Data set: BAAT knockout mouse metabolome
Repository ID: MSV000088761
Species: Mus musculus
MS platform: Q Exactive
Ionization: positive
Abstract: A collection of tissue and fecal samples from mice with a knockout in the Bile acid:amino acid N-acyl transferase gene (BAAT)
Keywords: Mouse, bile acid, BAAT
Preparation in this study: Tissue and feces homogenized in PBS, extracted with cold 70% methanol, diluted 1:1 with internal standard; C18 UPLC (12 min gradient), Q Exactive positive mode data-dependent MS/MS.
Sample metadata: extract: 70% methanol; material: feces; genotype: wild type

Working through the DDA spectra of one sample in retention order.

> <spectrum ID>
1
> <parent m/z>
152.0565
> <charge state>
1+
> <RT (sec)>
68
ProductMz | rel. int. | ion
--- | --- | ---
152.0567 | 100 | C5H6N5O+ precursor
110.0347 | 10 | C4H4N3O+ (CH2N2 lost)
135.0298 | 10 | C5H3N4O+ (NH3 lost)
128.0453 | 4 | 
134.0598 | 4 | 
124.0756 | 3 | 
110.0599 | 2 | 
56.0496 | 2 | C3H6N+ (C2N4O lost)
106.0486 | 2 | 
106.0650 | 2 | 
109.0511 | 2 | C4H5N4+ (HNCO lost)
107.0492 | 2 | 
92.9000 | 1 | 
108.0805 | 1 | 
Result: Ion formula C5H6N5O+; adduct and structure open.

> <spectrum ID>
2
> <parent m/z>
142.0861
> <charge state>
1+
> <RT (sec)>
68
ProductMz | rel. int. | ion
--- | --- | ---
142.0861 | 100 | C7H12NO2+ precursor
98.0599 | 57 | C5H8NO+ (C2H4O lost)
113.9634 | 24 | 
131.9740 | 22 | 
56.9423 | 17 | 
72.9370 | 15 | 
86.0599 | 12 | C4H8NO+ (C3H4O lost)
70.0651 | 12 | C4H8N+ (C3H4O2 lost)
72.0806 | 10 | C4H10N+ (C3H2O2 lost)
96.0805 | 8 | C6H10N+ (CH2O2 lost)
124.0754 | 8 | C7H10NO+ (H2O lost)
124.0391 | 7 | 
90.9477 | 7 | 
96.0442 | 7 | C5H6NO+ (C2H6O lost)
Result: Ion formula C7H12NO2+; adduct and structure open.

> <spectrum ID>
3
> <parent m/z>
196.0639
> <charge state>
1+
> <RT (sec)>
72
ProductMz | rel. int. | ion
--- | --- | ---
126.0218 | 100 | C2H8NO3S+ (C4H6O lost)
71.0490 | 19 | C4H7O+
196.0606 | 11 | 
181.0589 | 8 | 
108.0112 | 8 | C2H6NO2S+ (C4H8O2 lost)
150.0549 | 5 | 
110.0598 | 5 | C6H8NO+ (H6O3S lost)
89.0596 | 4 | C4H9O2+
178.0493 | 4 | 
168.1020 | 3 | 
122.0598 | 3 | 
178.0862 | 3 | 
87.0438 | 3 | 
150.0912 | 3 | 
Result: Ion C6H14NO4S+, likely [M+H]+ of C6H13NO4S; structure open.
Chance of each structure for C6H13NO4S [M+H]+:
  2-(butanoylamino)ethanesulfonic acid, CCCC(=O)NCCS(=O)(=O)O (in silico) (21%)
  other (79%)

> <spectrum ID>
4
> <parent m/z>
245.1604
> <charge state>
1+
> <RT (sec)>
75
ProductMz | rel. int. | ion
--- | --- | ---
245.1611 | 100 | C10H21N4O3+ precursor
70.0651 | 72 | C4H8N+
158.0924 | 27 | C6H12N3O2+ (C4H9NO lost)
116.0707 | 25 | C5H10NO2+
84.0807 | 21 | 
175.1183 | 21 | C6H15N4O2+ (C4H6O lost)
186.1120 | 19 | C9H16NO3+ (CH5N3 lost)
71.0491 | 16 | C4H7O+
182.0814 | 13 | 
115.0868 | 13 | C5H11N2O+
86.0964 | 12 | 
228.1344 | 12 | C10H18N3O3+ (NH3 lost)
112.0871 | 10 | C5H10N3+
72.0808 | 9 | C4H10N+
Result: Tentative: C4:0 N-Acyl Arginine (C10H20N4O3, [M+H]+), CCCC(=O)NC(CCCN=C(N)N)C(=O)O, or a close isomer.

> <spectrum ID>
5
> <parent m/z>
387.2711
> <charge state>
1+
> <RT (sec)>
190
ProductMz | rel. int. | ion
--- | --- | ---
70.0650 | 100 | C4H8N+
387.2698 | 76 | C17H35N6O4+ precursor
112.0869 | 25 | C5H10N3+
72.0805 | 23 | C4H10N+
86.0964 | 18 | C5H12N+
84.0807 | 16 | C5H10N+
211.1544 | 13 | C10H19N4O+
274.1866 | 10 | C11H24N5O3+
116.0702 | 9 | C5H10NO2+
60.0557 | 9 | 
169.1331 | 7 | C9H17N2O+
129.1022 | 7 | C6H13N2O+
344.6893 | 7 | 
157.1085 | 6 | C6H13N4O+
Result: Ion C17H35N6O4+, likely [M+H]+ of C17H34N6O4; structure open. Likely class: Polypeptides.

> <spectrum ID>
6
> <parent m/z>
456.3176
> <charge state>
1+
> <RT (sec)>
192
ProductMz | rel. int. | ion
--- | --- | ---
129.1020 | 100 | C6H13N2O+
84.0806 | 78 | C5H10N+
86.0962 | 47 | C5H12N+
456.3183 | 22 | C22H42N5O5+ precursor
244.1648 | 18 | C11H22N3O3+
72.0806 | 16 | C4H10N+
70.0649 | 16 | C4H8N+
185.1643 | 10 | C10H21N2O+
116.0704 | 8 | C5H10NO2+
341.2528 | 5 | C17H33N4O3+
213.1594 | 4 | 
228.1710 | 4 | 
84.0438 | 3 | 
110.0711 | 3 | 
Result: Ion C22H42N5O5+, likely [M+H]+ of C22H41N5O5; structure open.
Chance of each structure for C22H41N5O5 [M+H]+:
  CCC(C)C(N)C(=O)NC(C(=O)NC(CCCCN)C(=O)N1CCCC1C(=O)O)C(C)C (in silico) (18%)
  other (82%)

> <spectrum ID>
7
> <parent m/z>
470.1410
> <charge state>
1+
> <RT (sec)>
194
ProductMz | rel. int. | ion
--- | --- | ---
295.0932 | 100 | C14H11N6O2+
176.0562 | 73 | C7H6N5O+
120.0442 | 54 | C7H6NO+
341.0977 | 44 | C15H13N6O4+
313.1039 | 19 | C14H13N6O3+
108.0551 | 18 | C5H6N3+
70.0651 | 17 | C4H8N+
84.0807 | 13 | C5H10N+
86.0962 | 10 | C5H12N+
470.1419 | 9 | C20H20N7O7+ precursor
110.0706 | 6 | C5H8N3+
116.0710 | 5 | C5H10NO2+
72.0806 | 5 | C4H10N+
127.9388 | 3 | 
Result: Ion C20H20N7O7+, likely [M+H]+ of C20H19N7O7; structure open. Likely class: Carboxylic acids and derivatives.
Chance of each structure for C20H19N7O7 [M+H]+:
  N=c1nc(O)c2nc(CN(C=O)c3ccc(C(=O)NC(CCC(=O)O)C(=O)O)cc3)cnc2[nH]1 (45%)
  other (55%)

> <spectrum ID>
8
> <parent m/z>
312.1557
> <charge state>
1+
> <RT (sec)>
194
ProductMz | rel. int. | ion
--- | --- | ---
70.0650 | 100 | C4H8N+
295.1283 | 31 | C14H19N2O5+ (NH3 lost)
124.0753 | 10 | C7H10NO+
116.0706 | 9 | C5H10NO2+
213.1226 | 9 | C10H17N2O3+ (C4H5NO2 lost)
197.0918 | 8 | C9H13N2O3+
152.0705 | 7 | C8H10NO2+
197.1281 | 4 | C10H17N2O2+
170.0811 | 4 | 
84.0806 | 4 | 
312.1549 | 3 | C14H22N3O5+ precursor
100.0391 | 3 | 
295.1600 | 3 | 
169.1333 | 3 | 
Result: Ion C14H22N3O5+, likely [M+H]+ of C14H21N3O5; structure open. Likely class: Carboxylic acids and derivatives.
Chance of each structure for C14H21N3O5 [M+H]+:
  NC(=O)CCC(=O)N1CCCC1C(=O)N1CCCC1C(=O)O (in silico) (21%)
  other (79%)

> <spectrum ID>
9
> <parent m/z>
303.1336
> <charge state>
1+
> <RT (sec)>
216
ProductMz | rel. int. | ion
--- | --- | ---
195.0913 | 100 | C13H11N2+
303.1335 | 65 | C16H19N2O4+ precursor
285.1229 | 46 | C16H17N2O3+ (H2O lost)
86.0962 | 28 | C5H12N+
72.0806 | 14 | C4H10N+
207.0909 | 10 | C14H11N2+ (C2H8O4 lost)
199.1804 | 6 | 
84.0805 | 6 | C5H10N+
61.0283 | 5 | C2H5O2+
167.0702 | 5 | C9H11O3+
231.1009 | 5 | C14H15O3+ (C2H4N2O lost)
225.1021 | 5 | C14H13N2O+ (C2H6O3 lost)
129.1019 | 4 | 
206.0838 | 3 | 
Result: Ion formula C16H19N2O4+; adduct and structure open.

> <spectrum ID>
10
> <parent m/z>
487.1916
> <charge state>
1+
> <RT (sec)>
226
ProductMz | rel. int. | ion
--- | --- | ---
130.0650 | 100 | C9H8N+
86.0963 | 32 | C5H12N+
84.0807 | 29 | C5H10N+
70.0650 | 29 | C4H8N+
172.0753 | 19 | C11H10NO+
176.0704 | 19 | C10H10NO2+
72.0807 | 19 | C4H10N+
338.1228 | 18 | C16H20NO7+
144.0806 | 11 | C10H10N+
380.1326 | 9 | C18H22NO8+
129.1017 | 8 | C6H13N2O+
110.0712 | 8 | 
84.0443 | 5 | C4H6NO+
157.1333 | 5 | C8H17N2O+
Result: Ion C21H31N2O11+, likely [M+NH4]+ of C21H27NO11; structure open.

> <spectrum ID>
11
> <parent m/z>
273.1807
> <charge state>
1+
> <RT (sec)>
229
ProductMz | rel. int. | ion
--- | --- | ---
273.1805 | 100 | C13H25N2O4+ precursor
255.1702 | 22 | C13H23N2O3+ (H2O lost)
100.0755 | 11 | C5H10NO+
219.1487 | 11 | C13H19N2O+ (3 H2O lost)
55.0544 | 9 | C4H7+
81.0698 | 8 | C6H9+
91.0678 | 8 | 
79.0542 | 7 | C6H7+
67.0543 | 7 | C5H7+
81.0334 | 6 | C5H5O+
211.1323 | 6 | C12H19O3+ (CH6N2O lost)
86.0963 | 6 | C5H12N+
81.0444 | 6 | C4H5N2+
70.0651 | 6 | C4H8N+
Result: Tentative composition C13H25N2O4+.

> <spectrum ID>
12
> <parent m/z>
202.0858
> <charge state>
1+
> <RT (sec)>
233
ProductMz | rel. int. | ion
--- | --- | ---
160.0754 | 100 | C10H10NO+ (C2H2O lost)
202.0859 | 21 | C12H12NO2+ precursor
143.0728 | 13 | C10H9N+•
170.0597 | 11 | C11H8NO+ (CH4O lost)
145.0518 | 10 | 
142.0649 | 7 | C10H8N+ (C2H4O2 lost)
144.0443 | 6 | C9H6NO+ (C3H6O lost)
115.0541 | 3 | C9H7+ (C3H5NO2 lost)
184.0750 | 3 | C12H10NO+ (H2O lost)
156.1376 | 2 | 
174.0909 | 2 | 
132.0811 | 2 | C9H10N+ (C3H2O2 lost)
130.0648 | 2 | C9H8N+ (C3H4O2 lost)
117.0572 | 1 | 
Result: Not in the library, but it fragments like Methyl-2-hydroxy-3-(1H-indol-2-yl)propanoate (COC(=O)C(O)Cc1cc2ccccc2[nH]1) offset by -18.0106 = -H2O. That gives C12H12NO2+. The link is tentative.
